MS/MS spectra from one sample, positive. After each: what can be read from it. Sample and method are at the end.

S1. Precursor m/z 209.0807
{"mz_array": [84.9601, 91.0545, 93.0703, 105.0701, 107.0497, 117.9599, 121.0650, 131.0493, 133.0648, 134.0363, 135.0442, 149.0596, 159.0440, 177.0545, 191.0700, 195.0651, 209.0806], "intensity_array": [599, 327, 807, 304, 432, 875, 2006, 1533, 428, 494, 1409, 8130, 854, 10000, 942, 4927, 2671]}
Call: Ion formula C11H13O4+; adduct and structure open. Elutes at 9.1 min.
Assigned peaks: 93.0703: C7H9+ loss of C4H4O4; 107.0497: C7H7O+ loss of C4H6O3; 121.0650: C8H9O+ loss of C3H4O3; 131.0493: C9H7O+ loss of C2H6O3; 133.0648: C9H9O+ loss of C2H4O3; 135.0442: C8H7O2+ loss of C3H6O2; 149.0596: C9H9O2+ loss of C2H4O2; 159.0440: C10H7O2+ loss of CH6O2; 177.0545: C10H9O3+ loss of CH4O; 191.0700: C11H11O3+ loss of H2O; 195.0651: C10H11O4+ loss of CH2; 209.0806: C11H13O4+ (precursor)

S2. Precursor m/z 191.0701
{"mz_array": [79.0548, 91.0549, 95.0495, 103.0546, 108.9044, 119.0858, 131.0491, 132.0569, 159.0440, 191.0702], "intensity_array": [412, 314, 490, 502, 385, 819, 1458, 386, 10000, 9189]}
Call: Ion formula C11H11O3+; adduct and structure open. Elutes at 9.2 min.
Assigned peaks: 79.0548: C6H7+ loss of C5H4O3; 95.0495: C6H7O+ loss of C5H4O2; 103.0546: C8H7+ loss of C3H4O3; 119.0858: C9H11+ loss of C2O3; 131.0491: C9H7O+ loss of C2H4O2; 159.0440: C10H7O2+ loss of CH4O; 191.0702: C11H11O3+ (precursor)

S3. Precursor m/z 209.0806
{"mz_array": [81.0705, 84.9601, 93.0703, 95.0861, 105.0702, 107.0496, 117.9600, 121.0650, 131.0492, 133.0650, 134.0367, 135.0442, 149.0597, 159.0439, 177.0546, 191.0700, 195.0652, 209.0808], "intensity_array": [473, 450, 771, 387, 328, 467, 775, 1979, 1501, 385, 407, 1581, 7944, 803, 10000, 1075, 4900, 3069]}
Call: Ion formula C11H13O4+; adduct and structure open. Elutes at 9.2 min.
Assigned peaks: 81.0705: C6H9+ loss of C5H4O4; 93.0703: C7H9+ loss of C4H4O4; 107.0496: C7H7O+ loss of C4H6O3; 121.0650: C8H9O+ loss of C3H4O3; 131.0492: C9H7O+ loss of C2H6O3; 135.0442: C8H7O2+ loss of C3H6O2; 149.0597: C9H9O2+ loss of C2H4O2; 159.0439: C10H7O2+ loss of CH6O2; 177.0546: C10H9O3+ loss of CH4O; 191.0700: C11H11O3+ loss of H2O; 195.0652: C10H11O4+ loss of CH2; 209.0808: C11H13O4+ (precursor)

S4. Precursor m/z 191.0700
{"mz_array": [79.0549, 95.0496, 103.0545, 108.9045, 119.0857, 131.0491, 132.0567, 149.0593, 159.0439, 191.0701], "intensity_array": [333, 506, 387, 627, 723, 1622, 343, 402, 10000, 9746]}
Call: Ion formula C11H11O3+; adduct and structure open. Elutes at 9.3 min.
Assigned peaks: 95.0496: C6H7O+ loss of C5H4O2; 119.0857: C9H11+ loss of C2O3; 131.0491: C9H7O+ loss of C2H4O2; 149.0593: C9H9O2+ loss of C2H2O; 159.0439: C10H7O2+ loss of CH4O; 191.0701: C11H11O3+ (precursor)

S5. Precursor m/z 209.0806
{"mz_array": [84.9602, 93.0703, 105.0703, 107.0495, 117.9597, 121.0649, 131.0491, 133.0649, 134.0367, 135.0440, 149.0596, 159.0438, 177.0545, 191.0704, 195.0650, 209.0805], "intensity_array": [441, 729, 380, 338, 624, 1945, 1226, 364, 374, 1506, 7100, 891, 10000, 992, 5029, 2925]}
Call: Ion formula C11H13O4+; adduct and structure open. Elutes at 9.3 min.
Assigned peaks: 93.0703: C7H9+ loss of C4H4O4; 121.0649: C8H9O+ loss of C3H4O3; 131.0491: C9H7O+ loss of C2H6O3; 135.0440: C8H7O2+ loss of C3H6O2; 149.0596: C9H9O2+ loss of C2H4O2; 159.0438: C10H7O2+ loss of CH6O2; 177.0545: C10H9O3+ loss of CH4O; 191.0704: C11H11O3+ loss of H2O; 195.0650: C10H11O4+ loss of CH2; 209.0805: C11H13O4+ (precursor)

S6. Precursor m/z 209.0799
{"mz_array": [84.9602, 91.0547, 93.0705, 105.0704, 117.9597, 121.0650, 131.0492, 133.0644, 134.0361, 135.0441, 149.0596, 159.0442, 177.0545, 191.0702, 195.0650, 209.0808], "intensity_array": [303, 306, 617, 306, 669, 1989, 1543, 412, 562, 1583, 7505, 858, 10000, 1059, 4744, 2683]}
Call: Ion formula C11H13O4+; adduct and structure open. Elutes at 9.4 min.
Assigned peaks: 93.0705: C7H9+ loss of C4H4O4; 121.0650: C8H9O+ loss of C3H4O3; 131.0492: C9H7O+ loss of C2H6O3; 133.0644: C9H9O+ loss of C2H4O3; 135.0441: C8H7O2+ loss of C3H6O2; 149.0596: C9H9O2+ loss of C2H4O2; 159.0442: C10H7O2+ loss of CH6O2; 177.0545: C10H9O3+ loss of CH4O; 191.0702: C11H11O3+ loss of H2O; 195.0650: C10H11O4+ loss of CH2; 209.0808: C11H13O4+ (precursor)

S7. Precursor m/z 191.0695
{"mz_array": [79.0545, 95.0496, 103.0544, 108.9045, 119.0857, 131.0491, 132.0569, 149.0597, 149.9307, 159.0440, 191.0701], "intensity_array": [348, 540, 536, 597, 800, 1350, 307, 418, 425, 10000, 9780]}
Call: Ion formula C11H11O3+; adduct and structure open. Elutes at 9.4 min.
Assigned peaks: 95.0496: C6H7O+ loss of C5H4O2; 103.0544: C8H7+ loss of C3H4O3; 119.0857: C9H11+ loss of C2O3; 131.0491: C9H7O+ loss of C2H4O2; 149.0597: C9H9O2+ loss of C2H2O; 159.0440: C10H7O2+ loss of CH4O; 191.0701: C11H11O3+ (precursor)

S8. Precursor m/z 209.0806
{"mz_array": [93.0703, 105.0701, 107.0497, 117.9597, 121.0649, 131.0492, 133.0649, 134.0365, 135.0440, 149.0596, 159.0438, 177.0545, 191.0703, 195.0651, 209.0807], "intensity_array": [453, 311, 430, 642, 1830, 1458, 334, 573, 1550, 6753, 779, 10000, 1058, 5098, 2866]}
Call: Ion formula C11H13O4+; adduct and structure open. Elutes at 9.5 min.
Assigned peaks: 93.0703: C7H9+ loss of C4H4O4; 107.0497: C7H7O+ loss of C4H6O3; 121.0649: C8H9O+ loss of C3H4O3; 131.0492: C9H7O+ loss of C2H6O3; 135.0440: C8H7O2+ loss of C3H6O2; 149.0596: C9H9O2+ loss of C2H4O2; 159.0438: C10H7O2+ loss of CH6O2; 177.0545: C10H9O3+ loss of CH4O; 191.0703: C11H11O3+ loss of H2O; 195.0651: C10H11O4+ loss of CH2; 209.0807: C11H13O4+ (precursor)

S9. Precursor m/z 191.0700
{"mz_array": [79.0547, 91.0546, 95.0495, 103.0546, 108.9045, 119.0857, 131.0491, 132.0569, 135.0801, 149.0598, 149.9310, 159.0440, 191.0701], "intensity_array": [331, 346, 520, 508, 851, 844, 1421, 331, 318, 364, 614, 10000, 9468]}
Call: Ion formula C11H11O3+; adduct and structure open. Elutes at 9.5 min.
Assigned peaks: 95.0495: C6H7O+ loss of C5H4O2; 103.0546: C8H7+ loss of C3H4O3; 119.0857: C9H11+ loss of C2O3; 131.0491: C9H7O+ loss of C2H4O2; 159.0440: C10H7O2+ loss of CH4O; 191.0701: C11H11O3+ (precursor)

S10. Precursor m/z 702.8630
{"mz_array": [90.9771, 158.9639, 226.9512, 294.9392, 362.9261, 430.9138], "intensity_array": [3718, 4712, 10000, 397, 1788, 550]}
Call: No annotation. Elutes at 9.5 min.

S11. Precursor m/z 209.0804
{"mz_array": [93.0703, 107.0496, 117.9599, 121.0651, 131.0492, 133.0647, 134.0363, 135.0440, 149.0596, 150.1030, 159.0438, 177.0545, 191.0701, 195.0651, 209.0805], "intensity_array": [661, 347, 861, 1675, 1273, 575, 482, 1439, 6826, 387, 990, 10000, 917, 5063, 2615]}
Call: Ion formula C11H13O4+; adduct and structure open. Elutes at 9.6 min.
Assigned peaks: 93.0703: C7H9+ loss of C4H4O4; 121.0651: C8H9O+ loss of C3H4O3; 131.0492: C9H7O+ loss of C2H6O3; 133.0647: C9H9O+ loss of C2H4O3; 135.0440: C8H7O2+ loss of C3H6O2; 149.0596: C9H9O2+ loss of C2H4O2; 159.0438: C10H7O2+ loss of CH6O2; 177.0545: C10H9O3+ loss of CH4O; 191.0701: C11H11O3+ loss of H2O; 195.0651: C10H11O4+ loss of CH2; 209.0805: C11H13O4+ (precursor)

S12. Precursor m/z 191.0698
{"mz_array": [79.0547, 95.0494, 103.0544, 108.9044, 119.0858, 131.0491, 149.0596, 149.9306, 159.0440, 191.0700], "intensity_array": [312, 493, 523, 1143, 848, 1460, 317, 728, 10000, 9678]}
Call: Ion formula C11H11O3+; adduct and structure open. Elutes at 9.6 min.
Assigned peaks: 95.0494: C6H7O+ loss of C5H4O2; 103.0544: C8H7+ loss of C3H4O3; 119.0858: C9H11+ loss of C2O3; 131.0491: C9H7O+ loss of C2H4O2; 159.0440: C10H7O2+ loss of CH4O; 191.0700: C11H11O3+ (precursor)

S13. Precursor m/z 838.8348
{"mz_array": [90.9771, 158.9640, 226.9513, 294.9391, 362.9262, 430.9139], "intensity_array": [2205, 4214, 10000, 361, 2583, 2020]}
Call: No annotation. Elutes at 9.7 min.

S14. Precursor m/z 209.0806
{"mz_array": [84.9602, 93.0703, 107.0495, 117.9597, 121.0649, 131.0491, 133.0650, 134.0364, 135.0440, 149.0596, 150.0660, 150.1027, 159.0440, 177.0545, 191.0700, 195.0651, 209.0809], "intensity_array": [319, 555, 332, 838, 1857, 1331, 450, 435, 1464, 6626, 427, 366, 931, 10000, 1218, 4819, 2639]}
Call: Ion formula C11H13O4+; adduct and structure open. Elutes at 9.7 min.
Assigned peaks: 93.0703: C7H9+ loss of C4H4O4; 121.0649: C8H9O+ loss of C3H4O3; 131.0491: C9H7O+ loss of C2H6O3; 133.0650: C9H9O+ loss of C2H4O3; 135.0440: C8H7O2+ loss of C3H6O2; 149.0596: C9H9O2+ loss of C2H4O2; 159.0440: C10H7O2+ loss of CH6O2; 177.0545: C10H9O3+ loss of CH4O; 191.0700: C11H11O3+ loss of H2O; 195.0651: C10H11O4+ loss of CH2; 209.0809: C11H13O4+ (precursor)

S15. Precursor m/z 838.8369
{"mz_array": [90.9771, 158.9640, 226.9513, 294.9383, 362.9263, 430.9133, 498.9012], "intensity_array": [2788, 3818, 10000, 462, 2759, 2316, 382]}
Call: No annotation. Elutes at 9.7 min.

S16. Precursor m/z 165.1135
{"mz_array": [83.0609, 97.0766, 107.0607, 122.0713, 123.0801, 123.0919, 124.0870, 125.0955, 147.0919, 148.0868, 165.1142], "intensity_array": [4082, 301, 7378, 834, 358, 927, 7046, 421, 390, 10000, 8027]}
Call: Ion formula C8H13N4+; adduct and structure open. Elutes at 9.7 min.
Assigned peaks: 83.0609: C4H7N2+ loss of C4H6N2; 107.0607: C6H7N2+ loss of C2H6N2; 122.0713: C6H8N3+ loss of C2H5N; 123.0919: C7H11N2+ loss of CH2N2; 124.0870: C6H10N3+ loss of C2H3N; 148.0868: C8H10N3+ loss of NH3; 165.1142: C8H13N4+ (precursor)

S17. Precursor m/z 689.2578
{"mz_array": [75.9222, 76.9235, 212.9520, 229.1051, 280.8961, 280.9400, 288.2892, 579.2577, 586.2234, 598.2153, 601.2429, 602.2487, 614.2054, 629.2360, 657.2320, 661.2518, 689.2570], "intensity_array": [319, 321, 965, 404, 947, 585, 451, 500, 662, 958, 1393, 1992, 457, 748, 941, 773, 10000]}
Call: Not annotated. Elutes at 9.8 min.

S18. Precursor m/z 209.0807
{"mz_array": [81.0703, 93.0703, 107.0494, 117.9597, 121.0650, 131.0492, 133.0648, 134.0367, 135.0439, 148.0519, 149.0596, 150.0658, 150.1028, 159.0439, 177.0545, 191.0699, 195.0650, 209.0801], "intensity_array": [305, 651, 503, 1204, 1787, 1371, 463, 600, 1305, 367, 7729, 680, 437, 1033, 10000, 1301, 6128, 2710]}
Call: Ion formula C11H13O4+; adduct and structure open. Elutes at 9.8 min.
Assigned peaks: 93.0703: C7H9+ loss of C4H4O4; 107.0494: C7H7O+ loss of C4H6O3; 121.0650: C8H9O+ loss of C3H4O3; 131.0492: C9H7O+ loss of C2H6O3; 133.0648: C9H9O+ loss of C2H4O3; 135.0439: C8H7O2+ loss of C3H6O2; 149.0596: C9H9O2+ loss of C2H4O2; 159.0439: C10H7O2+ loss of CH6O2; 177.0545: C10H9O3+ loss of CH4O; 191.0699: C11H11O3+ loss of H2O; 195.0650: C10H11O4+ loss of CH2; 209.0801: C11H13O4+ (precursor)

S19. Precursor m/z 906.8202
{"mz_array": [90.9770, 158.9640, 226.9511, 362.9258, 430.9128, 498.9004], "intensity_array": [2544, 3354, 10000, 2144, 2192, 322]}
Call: No confident match or formula. Elutes at 9.8 min.

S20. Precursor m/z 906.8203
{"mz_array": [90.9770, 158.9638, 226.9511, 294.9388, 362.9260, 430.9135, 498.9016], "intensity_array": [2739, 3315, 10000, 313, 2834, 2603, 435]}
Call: Unassigned. Elutes at 9.9 min.

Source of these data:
Source: Stachytarpheta cayennensis
MS platform: Q Exactive
Sample: method: C18 reverse phase, positive mode, Q Exactive; material: plant; latitude and longitude as deposited: 21.62 N, 158.01 W; extract: methanol-water (4:1)
Project: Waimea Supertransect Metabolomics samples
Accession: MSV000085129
